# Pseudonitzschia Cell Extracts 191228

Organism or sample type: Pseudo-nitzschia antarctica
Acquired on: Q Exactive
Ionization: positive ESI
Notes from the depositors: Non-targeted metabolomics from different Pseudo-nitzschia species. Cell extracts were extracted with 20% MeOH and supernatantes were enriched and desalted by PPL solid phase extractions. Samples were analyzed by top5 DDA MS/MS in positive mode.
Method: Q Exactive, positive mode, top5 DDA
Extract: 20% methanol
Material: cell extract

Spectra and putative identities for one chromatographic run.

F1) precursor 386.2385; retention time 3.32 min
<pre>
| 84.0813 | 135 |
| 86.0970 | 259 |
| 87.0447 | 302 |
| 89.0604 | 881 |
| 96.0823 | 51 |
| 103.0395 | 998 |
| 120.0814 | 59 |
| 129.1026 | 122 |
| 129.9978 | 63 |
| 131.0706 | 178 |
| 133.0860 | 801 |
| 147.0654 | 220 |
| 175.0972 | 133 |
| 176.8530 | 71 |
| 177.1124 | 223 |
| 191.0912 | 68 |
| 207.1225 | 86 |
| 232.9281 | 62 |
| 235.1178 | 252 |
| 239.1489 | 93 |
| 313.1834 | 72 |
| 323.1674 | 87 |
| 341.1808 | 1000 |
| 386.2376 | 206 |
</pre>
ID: Ion formula C16H36NO9+; adduct and structure open. (p = 0.98).
Assigned peaks: 87.0447 C4H7O2+; 89.0604 C4H9O2+; 103.0395 C4H7O3+; 131.0706 C6H11O3+; 133.0860 C6H13O3+; 147.0654 C6H11O4+; 175.0972 C8H15O4+; 177.1124 C8H17O4+; 191.0912 C8H15O5+ loss of C8H21NO4; 207.1225 C9H19O5+ loss of C7H17NO4; 239.1489 C10H23O6+ loss of C6H13NO3; 341.1808 C14H29O9+ loss of C2H7N; 386.2376 C16H36NO9+ precursor

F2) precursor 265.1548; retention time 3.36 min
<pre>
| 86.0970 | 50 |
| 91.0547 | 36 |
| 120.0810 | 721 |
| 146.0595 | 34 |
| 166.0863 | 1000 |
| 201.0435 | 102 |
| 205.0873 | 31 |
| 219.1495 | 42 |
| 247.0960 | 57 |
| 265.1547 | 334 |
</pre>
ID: Ion formula C14H21N2O3+; adduct and structure open. (p = 1.00).
Assigned peaks: 86.0970 C5H12N+ loss of C9H9NO3; 120.0810 C8H10N+ loss of C6H11NO3; 166.0863 C9H12NO2+ loss of C5H9NO; 219.1495 C13H19N2O+ loss of CH2O2; 265.1547 C14H21N2O3+ precursor

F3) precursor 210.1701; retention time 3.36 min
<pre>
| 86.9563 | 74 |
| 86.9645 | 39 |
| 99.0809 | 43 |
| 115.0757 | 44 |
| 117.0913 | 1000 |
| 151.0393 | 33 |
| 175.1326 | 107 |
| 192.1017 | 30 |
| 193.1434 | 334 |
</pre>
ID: Likely formula C9H20O4 ([M+NH4]+, ion C9H24NO4+). Class: Organooxygen compounds. (p = 0.98).
Candidates for C9H20O4 [M+NH4]+, with the chance of each: 3-[3-(3-hydroxypropoxy)propoxy]propan-1-ol, OCCCOCCCOCCCO 0.18; other 0.82
Assigned peaks: 99.0809 C6H11O+ loss of C3H13NO3; 115.0757 C6H11O2+ loss of C3H13NO2; 117.0913 C6H13O2+ loss of C3H11NO2; 175.1326 C9H19O3+ loss of H2O + NH3; 193.1434 C9H21O4+ loss of NH3

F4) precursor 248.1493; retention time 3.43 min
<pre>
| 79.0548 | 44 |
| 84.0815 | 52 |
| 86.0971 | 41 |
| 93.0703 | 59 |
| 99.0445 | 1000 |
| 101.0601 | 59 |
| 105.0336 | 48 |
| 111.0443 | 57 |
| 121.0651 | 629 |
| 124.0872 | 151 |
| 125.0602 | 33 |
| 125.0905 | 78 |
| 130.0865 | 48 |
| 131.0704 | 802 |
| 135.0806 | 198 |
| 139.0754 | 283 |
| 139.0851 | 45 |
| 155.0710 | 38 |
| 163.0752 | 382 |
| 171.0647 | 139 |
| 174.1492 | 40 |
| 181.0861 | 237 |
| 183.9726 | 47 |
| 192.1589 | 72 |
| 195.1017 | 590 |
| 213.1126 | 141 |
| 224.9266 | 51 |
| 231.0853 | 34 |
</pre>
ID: Likely formula C11H18O5 ([M+NH4]+, ion C11H22NO5+). (p = 0.91).
Assigned peaks: 79.0548 C6H7+ loss of C5H15NO5; 93.0703 C7H9+ loss of C4H13NO5; 99.0445 C5H7O2+ loss of C6H15NO3; 101.0601 C5H9O2+ loss of C6H13NO3; 105.0336 C7H5O+ loss of C4H17NO4; 111.0443 C6H7O2+ loss of C5H15NO3; 121.0651 C8H9O+ loss of C3H13NO4; 131.0704 C6H11O3+ loss of C5H11NO2; 135.0806 C9H11O+ loss of C2H11NO4; 139.0754 C8H11O2+ loss of C3H11NO3; 163.0752 C10H11O2+ loss of CH11NO3; 171.0647 C8H11O4+ loss of C3H11NO; 174.1492 C9H20NO2+ loss of C2H2O3; 181.0861 C10H13O3+ loss of CH9NO2; 195.1017 C11H15O3+ loss of 2 H2O + NH3; 213.1126 C11H17O4+ loss of H2O + NH3

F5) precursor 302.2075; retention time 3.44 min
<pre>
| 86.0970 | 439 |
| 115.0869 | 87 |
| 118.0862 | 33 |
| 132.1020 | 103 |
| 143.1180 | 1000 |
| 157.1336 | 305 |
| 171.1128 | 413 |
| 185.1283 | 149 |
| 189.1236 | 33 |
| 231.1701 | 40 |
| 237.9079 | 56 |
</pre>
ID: Likely formula C14H27N3O4 ([M+H]+, ion C14H28N3O4+). (p = 0.99).
Candidates for C14H27N3O4 [M+H]+, with the chance of each: Ala-Val-Leu, CC(C)CC(NC(=O)C(NC(=O)C(C)N)C(C)C)C(=O)O 0.09; Ala-Val-Ile, CCC(C)C(NC(=O)C(NC(=O)C(C)N)C(C)C)C(=O)O 0.06; other 0.85
Assigned peaks: 86.0970 C5H12N+; 115.0869 C5H11N2O+ loss of C9H17NO3; 132.1020 C6H14NO2+ loss of C8H14N2O2; 143.1180 C7H15N2O+ loss of C7H13NO3; 157.1336 C8H17N2O+ loss of C6H11NO3; 171.1128 C8H15N2O2+ loss of C6H13NO2; 185.1283 C9H17N2O2+ loss of C5H11NO2

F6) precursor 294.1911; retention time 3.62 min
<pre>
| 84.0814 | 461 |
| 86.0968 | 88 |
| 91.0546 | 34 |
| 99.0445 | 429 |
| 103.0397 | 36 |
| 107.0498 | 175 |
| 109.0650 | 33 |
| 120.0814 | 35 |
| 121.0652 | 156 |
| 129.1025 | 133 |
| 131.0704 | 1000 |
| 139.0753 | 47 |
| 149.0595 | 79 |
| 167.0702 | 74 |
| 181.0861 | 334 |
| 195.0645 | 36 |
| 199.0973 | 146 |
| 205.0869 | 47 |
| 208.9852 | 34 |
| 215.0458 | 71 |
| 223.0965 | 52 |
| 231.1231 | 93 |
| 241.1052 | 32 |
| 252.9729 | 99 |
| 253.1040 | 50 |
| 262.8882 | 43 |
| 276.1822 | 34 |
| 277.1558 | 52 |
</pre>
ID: Ion formula probably C13H28NO6+. (p = 0.81).
Assigned peaks: 84.0814 C5H10N+; 86.0968 C5H12N+; 99.0445 C5H7O2+ loss of C8H21NO4; 107.0498 C7H7O+ loss of C6H21NO5; 121.0652 C8H9O+ loss of C5H19NO5; 131.0704 C6H11O3+ loss of C7H17NO3; 139.0753 C8H11O2+ loss of C5H17NO4; 149.0595 C9H9O2+ loss of C4H19NO4; 181.0861 C10H13O3+ loss of C3H15NO3; 199.0973 C10H15O4+ loss of C3H13NO2; 231.1231 C11H19O5+ loss of C2H9NO

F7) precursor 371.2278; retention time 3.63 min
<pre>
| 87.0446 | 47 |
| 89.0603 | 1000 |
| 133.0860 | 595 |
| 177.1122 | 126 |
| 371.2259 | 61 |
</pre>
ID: C16H34O9, seen as [M+H]+; assigned to Octaethylene glycol, OCCOCCOCCOCCOCCOCCOCCOCCO. Class: Organooxygen compounds. (p = 0.92).
Candidates for C16H34O9 [M+H]+, with the chance of each: Octaethylene glycol, OCCOCCOCCOCCOCCOCCOCCOCCO 0.92; other 0.08
Assigned peaks: 87.0446 C4H7O2+; 89.0603 C4H9O2+ (piece *CCOCCO); 133.0860 C6H13O3+ (piece *CCOCCOCCO); 177.1122 C8H17O4+ (piece *CCOCCOCCOCCO); 371.2259 C16H35O9+ precursor

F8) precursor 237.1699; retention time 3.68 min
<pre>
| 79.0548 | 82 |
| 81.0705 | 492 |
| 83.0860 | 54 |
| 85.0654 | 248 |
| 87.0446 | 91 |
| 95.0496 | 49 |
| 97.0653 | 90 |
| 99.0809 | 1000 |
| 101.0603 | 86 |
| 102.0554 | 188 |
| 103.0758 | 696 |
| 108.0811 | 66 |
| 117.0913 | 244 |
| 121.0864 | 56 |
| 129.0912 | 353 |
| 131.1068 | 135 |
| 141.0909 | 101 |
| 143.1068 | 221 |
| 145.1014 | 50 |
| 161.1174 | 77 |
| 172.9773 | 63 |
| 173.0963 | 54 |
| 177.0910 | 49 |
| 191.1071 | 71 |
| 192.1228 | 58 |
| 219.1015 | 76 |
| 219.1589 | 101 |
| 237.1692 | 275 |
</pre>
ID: Likely formula C11H24O5 ([M+H]+, ion C11H25O5+). (p = 0.96).
Assigned peaks: 79.0548 C6H7+ loss of C5H18O5; 81.0705 C6H9+ loss of C5H16O5; 83.0860 C6H11+ loss of C5H14O5; 85.0654 C5H9O+ loss of C6H16O4; 87.0446 C4H7O2+ loss of C7H18O3; 95.0496 C6H7O+ loss of C5H18O4; 97.0653 C6H9O+ loss of C5H16O4; 99.0809 C6H11O+ loss of C5H14O4; 101.0603 C5H9O2+ loss of C6H16O3; 103.0758 C5H11O2+ loss of C6H14O3; 117.0913 C6H13O2+ loss of C5H12O3; 121.0864 C5H13O3+ loss of C6H12O2; 129.0912 C7H13O2+ loss of C4H12O3; 131.1068 C7H15O2+ loss of C4H10O3; 141.0909 C8H13O2+ loss of C3H12O3; 143.1068 C8H15O2+ loss of C3H10O3; 161.1174 C8H17O3+ loss of C3H8O2; 219.1589 C11H23O4+ loss of H2O; 237.1692 C11H25O5+ precursor

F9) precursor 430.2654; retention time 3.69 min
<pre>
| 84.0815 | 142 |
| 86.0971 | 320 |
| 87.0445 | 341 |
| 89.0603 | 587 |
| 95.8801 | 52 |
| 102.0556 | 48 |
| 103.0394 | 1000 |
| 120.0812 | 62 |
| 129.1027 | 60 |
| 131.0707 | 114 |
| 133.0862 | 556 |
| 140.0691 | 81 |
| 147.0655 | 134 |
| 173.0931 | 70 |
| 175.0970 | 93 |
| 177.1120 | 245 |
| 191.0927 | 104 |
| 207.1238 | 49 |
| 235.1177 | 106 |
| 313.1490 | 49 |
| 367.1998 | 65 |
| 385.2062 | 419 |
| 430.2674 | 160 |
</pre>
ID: Ion formula C18H40NO10+; adduct and structure open. (p = 0.97).
Assigned peaks: 87.0445 C4H7O2+; 89.0603 C4H9O2+; 103.0394 C4H7O3+; 131.0707 C6H11O3+; 133.0862 C6H13O3+; 147.0655 C6H11O4+; 175.0970 C8H15O4+; 177.1120 C8H17O4+; 191.0927 C8H15O5+; 207.1238 C9H19O5+; 235.1177 C10H19O6+ loss of C8H21NO4; 430.2674 C18H40NO10+ precursor

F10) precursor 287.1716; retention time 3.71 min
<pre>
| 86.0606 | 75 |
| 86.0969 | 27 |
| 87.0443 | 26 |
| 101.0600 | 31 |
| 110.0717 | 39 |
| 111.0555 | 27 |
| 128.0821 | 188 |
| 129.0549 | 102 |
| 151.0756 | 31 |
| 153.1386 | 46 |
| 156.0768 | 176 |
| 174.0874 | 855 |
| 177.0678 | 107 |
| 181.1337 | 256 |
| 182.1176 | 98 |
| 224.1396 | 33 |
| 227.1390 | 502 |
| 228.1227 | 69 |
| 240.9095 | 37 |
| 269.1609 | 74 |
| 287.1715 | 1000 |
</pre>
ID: Likely formula C12H22N4O4 ([M+H]+, ion C12H23N4O4+). (p = 0.96).
Assigned peaks: 86.0606 C4H8NO+; 110.0717 C5H8N3+ loss of C7H15NO4; 128.0821 C5H10N3O+ loss of C7H13NO3; 129.0549 C6H9O3+ loss of C6H14N4O; 153.1386 C9H17N2+ loss of C3H6N2O4; 156.0768 C6H10N3O2+ loss of C6H13NO2; 174.0874 C6H12N3O3+ loss of C6H11NO; 181.1337 C10H17N2O+ loss of C2H6N2O3; 182.1176 C10H16NO2+ loss of C2H7N3O2; 227.1390 C11H19N2O3+ loss of CH4N2O; 269.1609 C12H21N4O3+ loss of H2O; 287.1715 C12H23N4O4+ precursor

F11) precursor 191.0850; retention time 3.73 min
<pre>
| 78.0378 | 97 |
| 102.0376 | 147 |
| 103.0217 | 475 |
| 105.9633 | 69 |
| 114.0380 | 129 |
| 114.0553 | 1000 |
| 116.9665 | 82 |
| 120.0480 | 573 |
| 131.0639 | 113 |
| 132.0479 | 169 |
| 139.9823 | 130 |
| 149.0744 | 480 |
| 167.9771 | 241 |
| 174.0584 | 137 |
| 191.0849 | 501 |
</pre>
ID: Ion formula C7H15N2O2S+; adduct and structure open. (p = 1.00).
Assigned peaks: 78.0378 C2H8NS+ loss of C5H7NO2; 102.0376 C4H8NS+ loss of C3H7NO2; 103.0217 C4H7OS+ loss of C3H8N2O; 114.0380 C5H8NS+ loss of C2H7NO2; 114.0553 C5H8NO2+ loss of C2H7NS; 120.0480 C4H10NOS+ loss of C3H5NO; 131.0639 C5H11N2S+ loss of C2H4O2; 132.0479 C5H10NOS+ loss of C2H5NO; 149.0744 C5H13N2OS+ loss of C2H2O; 174.0584 C7H12NO2S+ loss of NH3; 191.0849 C7H15N2O2S+ precursor

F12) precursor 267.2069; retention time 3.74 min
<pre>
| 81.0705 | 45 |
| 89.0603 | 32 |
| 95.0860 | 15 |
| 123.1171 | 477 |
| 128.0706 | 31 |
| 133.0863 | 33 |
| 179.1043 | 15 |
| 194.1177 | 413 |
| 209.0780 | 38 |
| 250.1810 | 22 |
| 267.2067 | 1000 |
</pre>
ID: Ion formula C15H27N2O2+; adduct and structure open. (p = 0.99).
Assigned peaks: 81.0705 C6H9+ loss of C9H18N2O2; 123.1171 C9H15+ loss of C6H12N2O2; 128.0706 C6H10NO2+ loss of C9H17N; 194.1177 C11H16NO2+ loss of C4H11N; 250.1810 C15H24NO2+ loss of NH3; 267.2067 C15H27N2O2+ precursor

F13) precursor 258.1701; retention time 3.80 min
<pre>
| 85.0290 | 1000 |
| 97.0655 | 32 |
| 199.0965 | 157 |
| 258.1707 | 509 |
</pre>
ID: [M+H]+ of CAR 6:1, C13H23NO4 (rule-based lipid annotation). Double-bond position and branching are not determined.
Assigned peaks: 85.0290 C4H5O2+ loss of C9H19NO2; 199.0965 C10H15O4+ loss of C3H9N; 258.1707 C13H24NO4+ precursor

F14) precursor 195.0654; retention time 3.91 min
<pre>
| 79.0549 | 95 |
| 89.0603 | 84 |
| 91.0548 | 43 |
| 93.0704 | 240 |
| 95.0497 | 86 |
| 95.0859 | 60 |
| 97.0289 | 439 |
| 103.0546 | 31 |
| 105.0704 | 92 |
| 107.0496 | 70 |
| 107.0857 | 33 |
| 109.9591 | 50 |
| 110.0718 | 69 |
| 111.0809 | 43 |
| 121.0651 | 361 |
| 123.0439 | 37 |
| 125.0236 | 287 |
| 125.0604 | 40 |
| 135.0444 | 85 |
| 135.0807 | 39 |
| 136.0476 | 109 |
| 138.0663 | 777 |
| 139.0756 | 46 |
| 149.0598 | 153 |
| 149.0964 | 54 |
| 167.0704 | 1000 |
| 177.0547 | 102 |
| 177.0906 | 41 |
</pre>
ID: Ion formula C10H11O4+; adduct and structure open. (p = 0.98).
Assigned peaks: 79.0549 C6H7+ loss of C4H4O4; 91.0548 C7H7+ loss of C3H4O4; 93.0704 C7H9+ loss of C3H2O4; 95.0497 C6H7O+ loss of C4H4O3; 95.0859 C7H11+ loss of C3O4; 97.0289 C5H5O2+ loss of C5H6O2; 105.0704 C8H9+ loss of C2H2O4; 107.0496 C7H7O+ loss of C3H4O3; 111.0809 C7H11O+ loss of C3O3; 121.0651 C8H9O+ loss of C2H2O3; 125.0236 C6H5O3+ loss of C4H6O; 135.0444 C8H7O2+ loss of C2H4O2; 139.0756 C8H11O2+ loss of C2O2; 149.0598 C9H9O2+ loss of CH2O2; 167.0704 C9H11O3+ loss of CO; 177.0547 C10H9O3+ loss of H2O

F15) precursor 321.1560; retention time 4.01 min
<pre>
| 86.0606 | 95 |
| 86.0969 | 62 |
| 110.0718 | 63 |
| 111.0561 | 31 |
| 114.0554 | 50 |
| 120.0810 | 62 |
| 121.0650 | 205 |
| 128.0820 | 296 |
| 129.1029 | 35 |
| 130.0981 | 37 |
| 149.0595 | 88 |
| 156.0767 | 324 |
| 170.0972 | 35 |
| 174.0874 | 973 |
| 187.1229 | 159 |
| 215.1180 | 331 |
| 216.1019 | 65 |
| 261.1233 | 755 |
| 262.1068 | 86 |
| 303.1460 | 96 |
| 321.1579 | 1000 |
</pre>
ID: Likely formula C15H20N4O4 ([M+H]+, ion C15H21N4O4+). Class: Carboxylic acids and derivatives. (p = 0.97).
Candidates for C15H20N4O4 [M+H]+, with the chance of each: NC(N)=NCCCC(=O)C(=O)NC(Cc1ccccc1)C(=O)O (in silico) 0.19; NC(N)=NCCC(C=O)C(=O)NC(Cc1ccccc1)C(=O)O (in silico) 0.03; other 0.78
Assigned peaks: 86.0606 C4H8NO+; 86.0969 C5H12N+; 110.0718 C5H8N3+; 114.0554 C5H8NO2+; 120.0810 C8H10N+; 121.0650 C8H9O+; 128.0820 C5H10N3O+ loss of C10H11NO3; 149.0595 C9H9O2+ loss of C6H12N4O2; 156.0767 C6H10N3O2+ loss of C9H11NO2; 174.0874 C6H12N3O3+ loss of C9H9NO; 187.1229 C12H15N2+ loss of C3H6N2O4; 215.1180 C13H15N2O+ loss of C2H6N2O3; 216.1019 C13H14NO2+ loss of C2H7N3O2; 261.1233 C14H17N2O3+ loss of CH4N2O; 303.1460 C15H19N4O3+ loss of H2O; 321.1579 C15H21N4O4+ precursor

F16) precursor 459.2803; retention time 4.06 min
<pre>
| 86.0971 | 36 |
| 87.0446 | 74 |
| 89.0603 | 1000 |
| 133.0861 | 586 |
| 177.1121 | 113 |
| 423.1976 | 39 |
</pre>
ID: C20H42O11, seen as [M+H]+; assigned to decaethylene glycol, OCCOCCOCCOCCOCCOCCOCCOCCOCCOCCO. (p = 0.91).
Candidates for C20H42O11 [M+H]+, with the chance of each: decaethylene glycol, OCCOCCOCCOCCOCCOCCOCCOCCOCCOCCO 0.91; other 0.09
Assigned peaks: 87.0446 C4H7O2+; 89.0603 C4H9O2+ (piece *CCOCCO); 133.0861 C6H13O3+ (piece *CCOCCOCCO); 177.1121 C8H17O4+ (piece *CCOCCOCCOCCO)

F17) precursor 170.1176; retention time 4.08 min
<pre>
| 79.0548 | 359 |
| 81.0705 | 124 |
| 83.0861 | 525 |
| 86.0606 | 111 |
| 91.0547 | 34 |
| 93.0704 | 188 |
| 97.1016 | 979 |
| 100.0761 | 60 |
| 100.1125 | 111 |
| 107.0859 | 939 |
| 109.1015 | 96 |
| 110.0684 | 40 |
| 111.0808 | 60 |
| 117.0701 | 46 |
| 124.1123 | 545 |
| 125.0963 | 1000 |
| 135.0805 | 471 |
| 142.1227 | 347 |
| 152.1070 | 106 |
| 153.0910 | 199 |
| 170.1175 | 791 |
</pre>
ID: Ion formula C9H16NO2+; adduct and structure open. (p = 1.00).
Assigned peaks: 79.0548 C6H7+ loss of C3H9NO2; 81.0705 C6H9+ loss of C3H7NO2; 83.0861 C6H11+ loss of C3H5NO2; 86.0606 C4H8NO+ loss of C5H8O; 93.0704 C7H9+ loss of C2H7NO2; 97.1016 C7H13+ loss of C2H3NO2; 100.0761 C5H10NO+ loss of C4H6O; 100.1125 C6H14N+ loss of C3H2O2; 107.0859 C8H11+ loss of CH5NO2; 109.1015 C8H13+ loss of CH3NO2; 111.0808 C7H11O+ loss of C2H5NO; 117.0701 C9H9+ loss of 2 H2O + NH3; 124.1123 C8H14N+ loss of CH2O2; 125.0963 C8H13O+ loss of CH3NO; 135.0805 C9H11O+ loss of H2O + NH3; 142.1227 C8H16NO+ loss of CO; 152.1070 C9H14NO+ loss of H2O; 153.0910 C9H13O2+ loss of NH3; 170.1175 C9H16NO2+ precursor

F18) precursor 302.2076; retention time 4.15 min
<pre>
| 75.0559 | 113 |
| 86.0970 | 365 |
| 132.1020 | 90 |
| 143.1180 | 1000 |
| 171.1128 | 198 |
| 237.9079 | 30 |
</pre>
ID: Likely formula C14H27N3O4 ([M+H]+, ion C14H28N3O4+). (p = 0.99).
Candidates for C14H27N3O4 [M+H]+, with the chance of each: Gly-Ile-Ile, CCC(C)C(NC(=O)C(NC(=O)CN)C(C)CC)C(=O)O 0.17; Gly-Leu-Ile, CCC(C)C(NC(=O)C(CC(C)C)NC(=O)CN)C(=O)O 0.05; Gly-Ile-Leu, CCC(C)C(NC(=O)CN)C(=O)NC(CC(C)C)C(=O)O 0.04; other 0.74
Assigned peaks: 75.0559 C2H7N2O+; 86.0970 C5H12N+; 132.1020 C6H14NO2+ loss of C8H14N2O2; 143.1180 C7H15N2O+ loss of C7H13NO3; 171.1128 C8H15N2O2+ loss of C6H13NO2

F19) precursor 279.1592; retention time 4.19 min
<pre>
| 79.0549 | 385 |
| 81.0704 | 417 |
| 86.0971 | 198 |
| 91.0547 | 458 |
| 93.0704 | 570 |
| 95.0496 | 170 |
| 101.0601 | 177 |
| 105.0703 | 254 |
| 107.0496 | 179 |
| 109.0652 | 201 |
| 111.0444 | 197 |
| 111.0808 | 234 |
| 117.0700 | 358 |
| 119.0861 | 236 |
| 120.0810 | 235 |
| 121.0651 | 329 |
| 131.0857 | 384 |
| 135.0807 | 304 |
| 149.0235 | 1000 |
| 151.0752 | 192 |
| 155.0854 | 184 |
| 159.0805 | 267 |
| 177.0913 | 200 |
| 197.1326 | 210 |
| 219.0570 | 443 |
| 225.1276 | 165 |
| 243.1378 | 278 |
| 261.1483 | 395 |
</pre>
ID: Precursor ion composition C16H23O4+; no structure assigned.
Assigned peaks: 79.0549 C6H7+; 81.0704 C6H9+ loss of C10H14O4; 91.0547 C7H7+ loss of C9H16O4; 93.0704 C7H9+ loss of C9H14O4; 95.0496 C6H7O+ loss of C10H16O3; 101.0601 C5H9O2+ loss of C11H14O2; 105.0703 C8H9+ loss of C8H14O4; 107.0496 C7H7O+ loss of C9H16O3; 109.0652 C7H9O+ loss of C9H14O3; 111.0444 C6H7O2+ loss of C10H16O2; 111.0808 C7H11O+ loss of C9H12O3; 117.0700 C9H9+ loss of C7H14O4; 119.0861 C9H11+ loss of C7H12O4; 121.0651 C8H9O+ loss of C8H14O3; 131.0857 C10H11+ loss of C6H12O4; 135.0807 C9H11O+ loss of C7H12O3; 149.0235 C8H5O3+ loss of C8H18O; 151.0752 C9H11O2+ loss of C7H12O2; 159.0805 C11H11O+ loss of C5H12O3; 177.0913 C11H13O2+ loss of C5H10O2; 197.1326 C15H17+ loss of CH6O4; 225.1276 C16H17O+ loss of 3 H2O; 243.1378 C16H19O2+ loss of 2 H2O

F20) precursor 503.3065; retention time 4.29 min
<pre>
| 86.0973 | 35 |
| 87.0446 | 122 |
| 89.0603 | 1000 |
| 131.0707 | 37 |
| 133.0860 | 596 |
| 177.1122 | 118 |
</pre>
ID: [M+H]+ of undecaethylene glycol (C22H46O12); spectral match. OCCOCCOCCOCCOCCOCCOCCOCCOCCOCCOCCO. Class: Organic oxygen compounds / Organooxygen compounds.
Assigned peaks: 87.0446 C4H7O2+; 89.0603 C4H9O2+ (piece *CCOCCO); 131.0707 C6H11O3+; 133.0860 C6H13O3+ (piece *CCOCCOCCO); 177.1122 C8H17O4+ (piece *CCOCCOCCOCCO)

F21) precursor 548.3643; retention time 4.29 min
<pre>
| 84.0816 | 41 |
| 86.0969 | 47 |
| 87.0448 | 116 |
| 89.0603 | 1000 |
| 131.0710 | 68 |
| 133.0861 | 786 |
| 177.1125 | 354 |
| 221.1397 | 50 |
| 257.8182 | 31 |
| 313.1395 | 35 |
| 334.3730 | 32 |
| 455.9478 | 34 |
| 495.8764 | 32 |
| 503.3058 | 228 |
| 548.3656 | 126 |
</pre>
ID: Likely formula C24H50O12 ([M+NH4]+, ion C24H54NO12+). Class: Organooxygen compounds. (p = 0.93).
Candidates for C24H50O12 [M+NH4]+, with the chance of each: CCOCCOCCOCCOCCOCCOCCOCCOCCOCCOCCOCCO (in silico) 0.13; other 0.87
Assigned peaks: 87.0448 C4H7O2+; 89.0603 C4H9O2+; 131.0710 C6H11O3+; 133.0861 C6H13O3+; 177.1125 C8H17O4+; 221.1397 C10H21O5+; 548.3656 C24H54NO12+ precursor

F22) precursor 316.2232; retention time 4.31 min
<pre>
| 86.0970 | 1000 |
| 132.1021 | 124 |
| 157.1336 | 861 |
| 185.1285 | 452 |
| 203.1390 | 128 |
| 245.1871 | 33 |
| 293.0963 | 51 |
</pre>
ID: Likely formula C15H29N3O4 ([M+H]+, ion C15H30N3O4+). (p = 1.00).
Candidates for C15H29N3O4 [M+H]+, with the chance of each: Leu-Ala-Leu, CC(C)CC(N)C(=O)NC(C)C(=O)NC(CC(C)C)C(=O)O 0.13; other 0.87
Assigned peaks: 86.0970 C5H12N+; 132.1021 C6H14NO2+ loss of C9H16N2O2; 157.1336 C8H17N2O+ loss of C7H13NO3; 185.1285 C9H17N2O2+ loss of C6H13NO2; 203.1390 C9H19N2O3+ loss of C6H11NO
